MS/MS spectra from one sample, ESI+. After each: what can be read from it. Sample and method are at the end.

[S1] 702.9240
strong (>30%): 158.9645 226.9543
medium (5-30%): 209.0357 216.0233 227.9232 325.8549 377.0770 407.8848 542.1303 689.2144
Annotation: Formula C14H16BrF3N4O18 ([M+K]+), rings plus double bonds: 7. No structure assigned. Retention time: 0.5 min.

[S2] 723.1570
strong (>30%): 282.9925 283.0481
medium (5-30%): 180.0940 199.9598 [C2H3NO8P+] 239.0591 284.0504 312.1286 465.0726 465.1143 466.0727
Annotation: Best formula C22H36N4O19P2 as [M+H]+; not identified further. Retention time: 1.2 min.

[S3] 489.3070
strong (>30%): 70.0653 [C4H8N+] 86.0966 [C5H12N+] 120.0808 [C8H10N+] 183.1491 [C10H19N2O+] 211.1436 [C11H19N2O2+] 217.1337 [C13H17N2O+] 245.1286 [C14H17N2O2+] 342.2376 489.3070 [C26H41N4O5+ (precursor)]
medium (5-30%): 358.2144 [C20H28N3O3+ (loss of C6H13NO2)]
Annotation: Likely formula C26H40N4O5 ([M+H]+, ion C26H41N4O5+). Likely class: Polypeptides. Retention time: 3.7 min.

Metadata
Organism: Lecanicillium psalliotae
Mass spectrometer: Xevo TQ MS
Medium: brown rice
Strain: H35
Project: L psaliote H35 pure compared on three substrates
